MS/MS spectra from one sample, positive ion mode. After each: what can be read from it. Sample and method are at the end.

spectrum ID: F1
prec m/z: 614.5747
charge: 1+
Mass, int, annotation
71.086, 24, C5H11+
85.101, 7, C6H13+
95.086, 10, C7H11+
109.102, 7, C8H13+
198.081, 23, 
216.924, 12, 
304.180, 8, 
313.274, 62, C19H37O3+
341.307, 77, C21H41O3+
579.537, 100, C37H71O4+
Call: Level 3: DG 16:0_18:0 | C37H72O5 | [M+NH4]+. Branching and the place of the chain on the backbone are not determined. Elutes at 458 s. Energy setting: 30.

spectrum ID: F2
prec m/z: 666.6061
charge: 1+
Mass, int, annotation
71.086, 3, 
79.055, 2, 
81.070, 13, C6H9+
83.086, 16, C6H11+
93.070, 2, 
95.086, 14, C7H11+
97.101, 15, C7H13+
107.086, 3, 
109.102, 8, C8H13+
111.117, 8, C8H15+
121.102, 9, C9H13+
123.117, 4, C9H15+
135.117, 9, C10H15+
149.133, 5, C11H17+
165.164, 2, 
200.953, 9, 
265.253, 3, 
293.284, 3, 
339.291, 100, C21H39O3+
367.322, 87, C23H43O3+
631.456, 3, 
631.568, 94, C41H75O4+
Call: diacylglycerol; DG 18:1_20:1; C41H76O5; [M+NH4]+. Elutes at 461 s. Energy setting: 30.

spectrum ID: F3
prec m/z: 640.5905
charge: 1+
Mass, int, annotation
71.086, 15, C5H11+
81.070, 16, C6H9+
83.086, 15, C6H11+
85.102, 11, C6H13+
93.070, 3, 
95.086, 21, C7H11+
97.102, 12, C7H13+
107.086, 3, 
109.102, 10, C8H13+
111.117, 6, C8H15+
121.102, 9, C9H13+
123.117, 4, C9H15+
135.117, 5, C10H15+
149.133, 4, 
196.895, 2, 
247.242, 3, 
265.254, 5, C18H33O+
267.269, 3, 
339.291, 97, C21H39O3+
341.306, 100, C21H41O3+
605.553, 99, C39H73O4+
Call: Fragments are those of a diacylglycerol. Mass fits DG 18:0_18:1, C39H74O5, as [M+NH4]+. Elutes at 462 s. Energy setting: 30.

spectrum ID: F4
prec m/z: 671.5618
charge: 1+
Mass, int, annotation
167.882, 1, 
339.291, 1, C21H39O3+
361.273, 1, C21H38NaO3+
671.561, 100, C41H76NaO5+ (precursor)
Call: Ion C41H76NaO5+, likely [M+Na]+ of C41H76O5; structure open. Likely class: Glycerolipids. Estimated probability 0.92. Elutes at 464 s. Energy setting: 30.

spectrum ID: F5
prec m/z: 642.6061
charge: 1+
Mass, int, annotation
71.086, 11, C5H11+
81.070, 4, 
83.085, 3, 
85.101, 9, C6H13+
95.086, 12, C7H11+
97.101, 4, C7H13+
101.101, 2, 
109.101, 3, 
123.118, 3, 
267.270, 2, 
341.306, 74, C21H41O3+
607.569, 100, C39H75O4+
Call: Fragments are those of a diacylglycerol. Mass fits DG 18:0_18:0, C39H76O5, as [M+NH4]+. Elutes at 495 s. Energy setting: 30.

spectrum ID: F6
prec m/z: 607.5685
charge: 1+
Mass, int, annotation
71.086, 19, C5H11+
81.070, 12, C6H9+
83.086, 10, C6H11+
84.096, 2, 
85.102, 19, C6H13+
95.086, 22, C7H11+
97.102, 10, C7H13+
101.068, 1, 
109.102, 11, C8H13+
111.117, 7, C8H15+
123.117, 6, C9H15+
267.269, 3, C18H35O+
334.340, 2, 
364.725, 2, 
366.909, 2, 
390.182, 2, 
592.940, 2, 
607.569, 100, C39H75O4+ (precursor)
Call: Ion formula C39H75O4+; adduct and structure open. Likely class: Glycerolipids. Estimated probability 1.00. Elutes at 496 s. Energy setting: 30.

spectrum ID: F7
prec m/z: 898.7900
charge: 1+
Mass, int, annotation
79.054, 9, C6H7+
81.070, 33, C6H9+
83.086, 13, C6H11+
93.070, 8, C7H9+
95.086, 29, C7H11+
97.101, 8, C7H13+
105.070, 4, 
107.086, 6, C8H11+
109.102, 16, C8H13+
121.102, 10, C9H13+
123.117, 8, C9H15+
133.102, 5, C10H13+
135.117, 9, C10H15+
137.133, 4, 
149.133, 5, C11H17+
263.237, 8, C18H31O+
265.254, 5, C18H33O+
337.276, 4, 
599.506, 63, C39H67O4+
601.521, 100, C39H69O4+
603.541, 5, 
881.751, 6, 
Call: Level 3: TG 54:5 | C57H100O6 | [M+NH4]+. Elutes at 615 s. Energy setting: 30.

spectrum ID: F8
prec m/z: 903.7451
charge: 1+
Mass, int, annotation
79.055, 1, C6H7+
81.070, 4, C6H9+
83.086, 2, C6H11+
93.070, 2, C7H9+
95.086, 4, C7H11+
97.102, 2, C7H13+
107.086, 2, C8H11+
109.102, 2, C8H13+
111.117, 1, C8H15+
121.101, 2, C9H13+
135.117, 1, C10H15+
225.924, 1, 
265.255, 1, 
304.159, 1, 
304.197, 1, 
599.505, 4, 
601.520, 4, 
621.488, 6, C39H66NaO4+
623.503, 5, C39H68NaO4+
625.519, 2, C39H70NaO4+
903.745, 100, C57H100NaO6+ (precursor)
Call: Ion C57H100NaO6+, likely [M+Na]+ of C57H100O6; structure open. Likely class: Glycerolipids. Estimated probability 0.97. Elutes at 617 s. Energy setting: 30.

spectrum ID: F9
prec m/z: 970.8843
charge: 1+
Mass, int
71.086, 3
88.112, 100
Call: Ion formula C62H116NO6+; adduct and structure open. Likely class: Glycerolipids. Estimated probability 0.90. Elutes at 636 s. Energy setting: 30.

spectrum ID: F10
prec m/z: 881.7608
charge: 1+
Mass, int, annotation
81.070, 2, C6H9+
83.086, 2, C6H11+
93.070, 1, C7H9+
95.086, 2, C7H11+
97.102, 1, C7H13+
97.969, 3, 
97.977, 1, 
109.101, 2, C8H13+
121.102, 1, C9H13+
135.116, 1, C10H15+
265.254, 2, C18H33O+
304.189, 2, 
577.522, 6, C37H69O4+
599.504, 6, 
603.535, 3, C37H72NaO4+
625.521, 3, 
881.760, 100, C55H102NaO6+ (precursor)
Call: Ion C55H102NaO6+, likely [M+Na]+ of C55H102O6; structure open. Likely class: Glycerolipids. Estimated probability 0.93. Elutes at 656 s. Energy setting: 30.

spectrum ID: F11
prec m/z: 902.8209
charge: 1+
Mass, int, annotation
79.054, 2, 
81.070, 9, C6H9+
83.086, 9, C6H11+
93.070, 4, 
95.086, 11, C7H11+
97.101, 7, C7H13+
107.086, 3, 
109.102, 6, C8H13+
111.117, 3, 
121.102, 7, C9H13+
123.117, 2, 
135.117, 7, C10H15+
149.133, 3, 
247.242, 3, 
265.254, 8, C18H33O+
339.290, 3, 
603.537, 100, C39H71O4+
Call: Level 3: TG 54:3 | C57H104O6 | [M+NH4]+. Elutes at 658 s. Energy setting: 30.

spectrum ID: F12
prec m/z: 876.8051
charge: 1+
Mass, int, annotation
71.085, 6, C5H11+
79.053, 3, 
81.069, 13, 
83.085, 13, 
85.100, 5, 
93.070, 4, 
95.086, 18, C7H11+
97.101, 9, C7H13+
107.086, 3, 
109.102, 10, C8H13+
111.117, 4, 
121.102, 8, C9H13+
123.117, 4, C9H15+
135.117, 8, C10H15+
149.133, 3, 
239.238, 2, 
247.243, 3, 
265.254, 9, C18H33O+
339.290, 2, 
577.521, 100, C37H69O4+
603.537, 54, C39H71O4+
Call: [M+NH4]+ of TG 52:2, C55H102O6 (rule-based lipid annotation). Sum composition; the individual chains are not resolved. Elutes at 659 s. Energy setting: 30.

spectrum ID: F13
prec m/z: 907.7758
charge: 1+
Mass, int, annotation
79.054, 1, C6H7+
81.070, 3, C6H9+
83.086, 2, C6H11+
93.070, 1, C7H9+
95.086, 3, C7H11+
97.101, 2, C7H13+
100.859, 4, 
100.868, 1, 
107.086, 1, C8H11+
109.101, 2, C8H13+
111.117, 1, C8H15+
121.102, 2, C9H13+
123.117, 1, C9H15+
135.117, 2, C10H15+
149.133, 1, C11H17+
226.931, 1, 
226.960, 1, 
247.244, 1, C18H31+
265.254, 1, C18H33O+
603.537, 9, C39H71O4+
625.519, 12, C39H70NaO4+
907.775, 100, C57H104NaO6+ (precursor)
Call: Ion C57H104NaO6+, likely [M+Na]+ of C57H104O6; structure open. Likely class: Glycerolipids. Estimated probability 0.95. Elutes at 661 s. Energy setting: 30.

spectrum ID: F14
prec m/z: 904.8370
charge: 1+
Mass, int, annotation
71.086, 10, C5H11+
81.070, 17, C6H9+
83.086, 12, C6H11+
85.101, 7, C6H13+
93.070, 4, C7H9+
95.086, 21, C7H11+
97.102, 12, C7H13+
109.101, 10, C8H13+
111.117, 2, 
121.102, 9, C9H13+
123.117, 5, C9H15+
135.117, 6, C10H15+
149.133, 5, C11H17+
247.243, 3, 
265.253, 8, C18H33O+
603.537, 54, C39H71O4+
605.552, 100, C39H73O4+
Call: [M+NH4]+ of TG 54:2, C57H106O6 (rule-based lipid annotation). Only the total of carbons and double bonds is known. Elutes at 680 s. Energy setting: 30.

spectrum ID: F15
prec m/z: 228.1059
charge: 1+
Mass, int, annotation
90.977, 3, 
91.980, 2, CH2NO2S+
95.086, 1, 
102.128, 1, 
103.131, 1, 
106.065, 6, C7H8N+
141.001, 1, C6H5O2S+
168.048, 1, 
170.064, 1, C8H12NOS+
172.043, 1, 
185.051, 2, C8H11NO2S+•
186.059, 14, C8H12NO2S+
228.106, 100, C11H18NO2S+ (precursor)
Call: Ion C11H18NO2S+; neutral C11H17NO2S, RDBE 4; structure open. Elutes at 758 s. Energy setting: 30.

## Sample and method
Species: Homo sapiens
Instrument: Thermo Q Exactive Plus Orbitrap
Material: jejunum lumen supernatant
Time: time point 14
Method: CSH, positive mode
This injection: factor: Time point 14
Data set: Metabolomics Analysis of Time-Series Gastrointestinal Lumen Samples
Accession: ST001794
